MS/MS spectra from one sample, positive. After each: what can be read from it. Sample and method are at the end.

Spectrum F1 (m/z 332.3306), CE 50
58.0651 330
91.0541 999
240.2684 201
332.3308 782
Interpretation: Main product ions: 240.2684 C16H34N+, 91.0541 C7H7+, 58.0651 C3H8N+. Composition C23H42N+; not identified further. Likely class: Benzene and substituted derivatives. Eluted at 899 s.

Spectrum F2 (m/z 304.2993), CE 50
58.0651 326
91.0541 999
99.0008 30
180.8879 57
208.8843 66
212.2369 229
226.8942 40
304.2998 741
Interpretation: [M]+ of C21H38N: Benzododecinium, CCCCCCCCCCCC[N+](C)(C)Cc1ccccc1, or an isomer much like it. Likely class: Benzene and substituted derivatives. Eluted at 890 s.
Possible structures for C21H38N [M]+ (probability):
  Benzododecinium, CCCCCCCCCCCC[N+](C)(C)Cc1ccccc1 (96%)
  none of these (4%)

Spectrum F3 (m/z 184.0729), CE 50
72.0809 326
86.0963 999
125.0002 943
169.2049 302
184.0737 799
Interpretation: Fragment formulas: 125.0002 C2H6O4P+, 86.0963 C5H12N+, 72.0809 C4H10N+. Composition C5H15NO4P+; not identified further. Eluted at 894 s.

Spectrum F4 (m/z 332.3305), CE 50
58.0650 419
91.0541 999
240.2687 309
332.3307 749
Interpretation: Fragments: 91.0541 C7H7+, 58.0650 C3H8N+. [M]+ of C23H42N: Benzyl-dimethyl-tetradecylammonium, CCCCCCCCCCCCCC[N+](C)(C)Cc1ccccc1, or an isomer much like it. Likely class: Benzene and substituted derivatives. Eluted at 894 s.
Possible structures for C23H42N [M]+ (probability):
  Benzyl-dimethyl-tetradecylammonium, CCCCCCCCCCCCCC[N+](C)(C)Cc1ccccc1 (97%)
  none of these (3%)

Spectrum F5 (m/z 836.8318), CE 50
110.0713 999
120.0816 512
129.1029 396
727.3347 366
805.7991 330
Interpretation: Unassigned. Eluted at 891 s.

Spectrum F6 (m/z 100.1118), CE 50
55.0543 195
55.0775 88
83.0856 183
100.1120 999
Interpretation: Main product ions: 83.0856 C6H11+, 55.0543 C4H7+. Composition C6H14N+; not identified further. Eluted at 893 s.

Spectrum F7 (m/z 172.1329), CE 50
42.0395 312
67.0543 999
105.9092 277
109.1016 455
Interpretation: Assigned ions: 109.1016 C8H13+, 67.0543 C5H7+. Composition C9H18NO2+; not identified further. Eluted at 901 s.

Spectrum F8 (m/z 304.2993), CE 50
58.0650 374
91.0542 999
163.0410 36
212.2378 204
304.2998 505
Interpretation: Fragment formulas: 212.2378 C14H30N+, 91.0542 C7H7+, 58.0650 C3H8N+. [M]+ of C21H38N: Benzododecinium, CCCCCCCCCCCC[N+](C)(C)Cc1ccccc1, or an isomer much like it. Likely class: Benzene and substituted derivatives. Eluted at 900 s.
Possible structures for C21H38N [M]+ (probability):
  Benzododecinium, CCCCCCCCCCCC[N+](C)(C)Cc1ccccc1 (97%)
  none of these (3%)

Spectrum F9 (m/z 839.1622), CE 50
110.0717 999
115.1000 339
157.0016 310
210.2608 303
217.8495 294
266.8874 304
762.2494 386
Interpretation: Not annotated. Eluted at 900 s.

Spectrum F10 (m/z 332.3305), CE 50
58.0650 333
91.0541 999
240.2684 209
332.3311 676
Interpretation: Main product ions: 240.2684 C16H34N+, 91.0541 C7H7+, 58.0650 C3H8N+. Composition C23H42N+; not identified further. Likely class: Benzene and substituted derivatives. Eluted at 890 s.

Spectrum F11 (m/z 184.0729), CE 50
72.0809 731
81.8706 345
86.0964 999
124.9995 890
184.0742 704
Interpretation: Fragments: 124.9995 C2H6O4P+, 86.0964 C5H12N+, 72.0809 C4H10N+. Composition C5H15NO4P+; not identified further. Likely class: Organic phosphoric acids and derivatives. Eluted at 900 s.

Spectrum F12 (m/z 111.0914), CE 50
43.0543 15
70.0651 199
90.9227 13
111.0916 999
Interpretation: Peaks explained: 70.0651 C4H8N+, 43.0543 C3H7+. Composition C6H11N2+; not identified further. Eluted at 892 s.

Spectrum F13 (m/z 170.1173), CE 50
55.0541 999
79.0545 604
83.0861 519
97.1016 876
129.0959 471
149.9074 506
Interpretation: Fragments: 97.1016 C7H13+, 79.0545 C6H7+, 55.0541 C4H7+. Composition C9H16NO2+; not identified further. Eluted at 892 s.

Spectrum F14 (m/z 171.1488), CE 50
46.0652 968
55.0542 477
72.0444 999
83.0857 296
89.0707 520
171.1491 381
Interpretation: Assigned ions: 89.0707 C3H9N2O+, 72.0444 C3H6NO+, 46.0652 C2H8N+. [M+H]+ of C9H18N2O: 3-Cyclohexyl-1,1-dimethylurea, CN(C)C(=O)NC1CCCCC1. Likely class: Organic carbonic acids and derivatives. Eluted at 893 s.
Possible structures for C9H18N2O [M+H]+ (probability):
  3-Cyclohexyl-1,1-dimethylurea, CN(C)C(=O)NC1CCCCC1 (92%)
  none of these (8%)

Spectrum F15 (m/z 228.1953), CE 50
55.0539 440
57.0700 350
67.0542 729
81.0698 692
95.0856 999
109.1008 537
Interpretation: Composition C13H26NO2+; not identified further. Eluted at 890 s.

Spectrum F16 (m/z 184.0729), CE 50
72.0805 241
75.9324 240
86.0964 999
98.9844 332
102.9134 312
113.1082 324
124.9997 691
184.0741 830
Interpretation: Peaks explained: 124.9997 C2H6O4P+, 98.9844 H4O4P+, 86.0964 C5H12N+, 72.0805 C4H10N+. [M]+ of C5H15NO4P: Phosphocholine, C[N+](C)(C)CCOP(=O)([O-])O. Eluted at 890 s.
Possible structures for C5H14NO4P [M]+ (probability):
  Phosphocholine, C[N+](C)(C)CCOP(=O)([O-])O (92%)
  none of these (8%)

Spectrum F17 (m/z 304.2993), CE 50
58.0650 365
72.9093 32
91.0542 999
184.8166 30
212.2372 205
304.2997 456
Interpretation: Fragment formulas: 91.0542 C7H7+, 58.0650 C3H8N+. [M]+ of C21H38N: Benzododecinium, CCCCCCCCCCCC[N+](C)(C)Cc1ccccc1, or an isomer much like it. Likely class: Benzene and substituted derivatives. Eluted at 895 s.
Possible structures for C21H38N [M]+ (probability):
  Benzododecinium, CCCCCCCCCCCC[N+](C)(C)Cc1ccccc1 (97%)
  none of these (3%)

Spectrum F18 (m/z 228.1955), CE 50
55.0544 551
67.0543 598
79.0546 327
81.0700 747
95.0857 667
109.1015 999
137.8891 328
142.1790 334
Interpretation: Fragments: 109.1015 C8H13+, 95.0857 C7H11+, 81.0700 C6H9+, 79.0546 C6H7+, 67.0543 C5H7+, 55.0544 C4H7+. Composition C13H26NO2+; not identified further. Eluted at 899 s.

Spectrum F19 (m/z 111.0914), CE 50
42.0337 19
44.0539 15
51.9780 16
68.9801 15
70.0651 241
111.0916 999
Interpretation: Fragments: 70.0651 C4H8N+, 42.0337 C2H4N+. Composition C6H11N2+; not identified further. Eluted at 902 s.

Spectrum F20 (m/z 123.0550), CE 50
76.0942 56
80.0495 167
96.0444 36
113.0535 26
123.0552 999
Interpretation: Fragment formulas: 96.0444 C5H6NO+, 80.0495 C5H6N+. C6H7N2O+; most likely C6H6N2O as [M+H]+. No structure assigned. Eluted at 901 s.
Possible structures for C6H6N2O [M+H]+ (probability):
  Nicotinamide, NC(=O)c1cccnc1 (30%)
  Isonicotinamide, NC(=O)c1ccncc1 (30%)
  none of these (40%)

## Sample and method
Source: Homo sapiens (uninfected)
MS platform: Thermo Orbitrap Exploris 240
Run details: material: red blood cells; time: 8 h; health: uninfected; dose: 41 µM; chromatography: HILIC; Atlantis Premier BEH Z-HILIC (100 x 2.1mm, 1.7um)
Project: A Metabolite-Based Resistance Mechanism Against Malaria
